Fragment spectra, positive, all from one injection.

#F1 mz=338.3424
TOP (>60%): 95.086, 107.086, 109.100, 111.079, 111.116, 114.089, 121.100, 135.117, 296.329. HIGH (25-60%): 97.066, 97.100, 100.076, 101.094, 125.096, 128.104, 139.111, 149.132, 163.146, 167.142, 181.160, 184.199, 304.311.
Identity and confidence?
Tentative composition C22H44NO+. (p = 0.84). RT = 499 s.
Fragment ions: 95.086 C7H11+ | 97.066 C6H9O+ | 97.100 C7H13+ | 100.076 C5H10NO+ | 107.086 C8H11+ | 109.100 C8H13+ | 111.079 C7H11O+ | 111.116 C8H15+ | 121.100 C9H13+ | 125.096 C8H13O+ | 135.117 C10H15+ | 139.111 C9H15O+ | 149.132 C11H17+ | 167.142 C11H19O+ | 181.160 C12H21O+ | 296.329 C20H42N+ (C2H2O lost)

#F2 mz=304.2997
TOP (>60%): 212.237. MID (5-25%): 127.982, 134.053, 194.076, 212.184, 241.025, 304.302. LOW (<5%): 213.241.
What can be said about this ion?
Composition C21H38N+; not identified further. (p = 0.97). RT = 335 s.
Fragment ions: 212.237 C14H30N+ (C7H8 lost) | 304.302 C21H38N+ precursor

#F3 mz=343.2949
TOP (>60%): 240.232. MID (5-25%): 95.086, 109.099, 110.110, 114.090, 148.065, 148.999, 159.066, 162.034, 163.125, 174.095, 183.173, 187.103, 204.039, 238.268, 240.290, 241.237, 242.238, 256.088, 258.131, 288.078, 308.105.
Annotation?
Composition C19H39N2O3+; not identified further. Likely class: Carboxylic acids and derivatives. (p = 0.98). RT = 291 s.
Fragment ions: 95.086 C7H11+ | 114.090 C6H12NO+ | 163.125 C10H15N2+ | 183.173 C12H23O+ | 240.232 C15H30NO+

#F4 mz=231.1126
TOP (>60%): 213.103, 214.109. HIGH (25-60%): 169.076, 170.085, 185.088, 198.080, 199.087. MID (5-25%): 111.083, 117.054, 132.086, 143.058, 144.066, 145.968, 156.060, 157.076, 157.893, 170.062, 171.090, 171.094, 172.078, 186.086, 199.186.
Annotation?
Composition C13H15N2O2+; not identified further. (p = 0.97). RT = 232 s.
Fragment ions: 157.076 C10H9N2+ (C3H6O2 lost) | 169.076 C11H9N2+ (C2H6O2 lost) | 170.062 C11H8NO+ (C2H7NO lost) | 171.094 C11H11N2+ (C2H4O2 lost) | 172.078 C11H10NO+ (C2H5NO lost) | 199.087 C12H11N2O+ (CH4O lost) | 213.103 C13H13N2O+ (H2O lost)

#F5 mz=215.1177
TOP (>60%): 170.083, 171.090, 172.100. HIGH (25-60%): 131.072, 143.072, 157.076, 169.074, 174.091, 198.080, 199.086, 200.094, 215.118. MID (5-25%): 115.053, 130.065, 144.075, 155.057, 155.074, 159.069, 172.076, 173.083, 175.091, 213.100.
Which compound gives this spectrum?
Composition C13H15N2O+; not identified further. Likely class: Harmala alkaloids. (p = 1.00). RT = 221 s.
Fragment ions: 115.053 C9H7+ | 130.065 C9H8N+ (C4H7NO lost) | 157.076 C10H9N2+ (C3H6O lost) | 172.076 C11H10NO+ (C2H5N lost) | 174.091 C11H12NO+ (C2H3N lost) | 199.086 C12H11N2O+ (CH4 lost) | 215.118 C13H15N2O+ precursor

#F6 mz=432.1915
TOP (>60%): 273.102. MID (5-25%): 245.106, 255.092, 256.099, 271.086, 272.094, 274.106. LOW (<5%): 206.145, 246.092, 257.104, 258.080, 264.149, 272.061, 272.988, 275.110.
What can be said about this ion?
Likely formula C25H25N3O4 ([M+H]+, ion C25H26N3O4+). Likely class: Carboxylic acids and derivatives. (p = 0.93). RT = 296 s.
Fragment ions: 245.106 C17H13N2+ | 255.092 C18H11N2+ | 256.099 C15H14NO3+ | 271.086 C18H11N2O+ | 272.094 C15H14NO4+ | 273.102 C18H13N2O+

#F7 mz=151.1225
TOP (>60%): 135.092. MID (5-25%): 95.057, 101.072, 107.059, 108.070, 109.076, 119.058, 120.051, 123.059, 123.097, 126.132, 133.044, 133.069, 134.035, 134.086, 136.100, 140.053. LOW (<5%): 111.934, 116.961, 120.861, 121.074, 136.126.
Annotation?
Likely formula C9H14N2 ([M+H]+, ion C9H15N2+). (p = 0.96). RT = 245 s.
Fragment ions: 107.059 C6H7N2+ (C3H8 lost) | 109.076 C6H9N2+ (C3H6 lost) | 135.092 C8H11N2+ (CH4 lost)
Ranked candidates for C9H14N2 [M+H]+: Diethylmethyl pyrazine, CCc1ncc(C)nc1CC (43%) | 2,5-diethyl-3-methylpyrazine, CCc1cnc(CC)c(C)n1 (29%) | 3,5-diethyl-2-methylpyrazine, CCc1cnc(C)c(CC)n1 (5%) | not listed (23%)

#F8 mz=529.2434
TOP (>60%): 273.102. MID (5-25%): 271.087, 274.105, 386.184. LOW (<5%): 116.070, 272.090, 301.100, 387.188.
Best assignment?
C30H32N4O5, [M+H]+, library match (level 2). SMILES c1ccc2c3c([nH]c2c1)C1c2ccccc2C(=O)N1C(C(=O)NC(CC(C)C)C(=O)N1CCCC1C(=O)O)C3 Could also be CCC(C)C(NC(=O)C1Cc2c([nH]c3ccccc23)C2c3ccccc3C(=O)N12)C(=O)N1CCCC1C(=O)O. Belongs to Carboxylic acids and derivatives. RT = 292 s.
Fragment ions: 116.070 C5H10NO2+ | 271.087 C18H11N2O+ | 273.102 C18H13N2O+ | 301.100 C19H13N2O2+

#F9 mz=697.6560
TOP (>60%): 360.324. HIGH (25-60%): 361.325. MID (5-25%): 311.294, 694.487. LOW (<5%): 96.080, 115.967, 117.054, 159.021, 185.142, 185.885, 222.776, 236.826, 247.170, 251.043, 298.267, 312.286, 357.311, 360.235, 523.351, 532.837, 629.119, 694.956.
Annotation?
Composition C44H86N2NaO2+; not identified further. Another ion of the same compound would help confirm this. (p = 0.93). RT = 500 s.
Fragment ions: 311.294 C20H39O2+ | 361.325 C23H41N2O+

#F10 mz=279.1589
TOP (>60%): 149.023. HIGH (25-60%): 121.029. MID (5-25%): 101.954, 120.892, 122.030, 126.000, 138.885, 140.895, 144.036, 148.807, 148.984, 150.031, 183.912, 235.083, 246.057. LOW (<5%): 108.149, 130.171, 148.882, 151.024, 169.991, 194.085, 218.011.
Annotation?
Likely formula C16H22O4 ([M+H]+, ion C16H23O4+). (p = 0.94). RT = 378 s.
Fragment ions: 121.029 C7H5O2+ | 149.023 C8H5O3+
Ranked candidates for C16H22O4 [M+H]+: Dibutyl phthalate, CCCCOC(=O)c1ccccc1C(=O)OCCCC (21%) | Diisobutyl phthalate, CC(C)COC(=O)c1ccccc1C(=O)OCC(C)C (8%) | not listed (71%)

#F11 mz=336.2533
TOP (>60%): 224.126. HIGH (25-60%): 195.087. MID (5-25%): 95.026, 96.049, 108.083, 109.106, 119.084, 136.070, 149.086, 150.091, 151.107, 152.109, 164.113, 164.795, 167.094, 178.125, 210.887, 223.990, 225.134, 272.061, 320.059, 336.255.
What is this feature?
Composition C20H34NO3+; not identified further. (p = 0.93). RT = 425 s.
Fragment ions: 108.083 C7H10N+ | 119.084 C9H11+ | 150.091 C9H12NO+ | 224.126 C12H18NO3+ | 336.255 C20H34NO3+ precursor

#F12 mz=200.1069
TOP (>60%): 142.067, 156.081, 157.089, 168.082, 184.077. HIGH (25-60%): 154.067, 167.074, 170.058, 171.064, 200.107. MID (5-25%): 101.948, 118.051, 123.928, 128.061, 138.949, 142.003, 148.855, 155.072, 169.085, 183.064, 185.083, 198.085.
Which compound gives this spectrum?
Formula only (level 4): ion C13H14NO+; adduct uncertain. RT = 210 s.
Fragment ions: 142.067 C10H8N+ (C3H6O lost) | 154.067 C11H8N+ (C2H6O lost) | 156.081 C11H10N+ (C2H4O lost) | 168.082 C12H10N+ (CH4O lost) | 184.077 C12H10NO+ (CH4 lost) | 200.107 C13H14NO+ precursor

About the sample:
MS platform: maXis
This injection: material: natural product library compound MLS000697730; method: Bruker maXis qTOF, positive ESI, C18 reversed phase LC-MS/MS; run type: standard
Project: NIH Natural Products Library
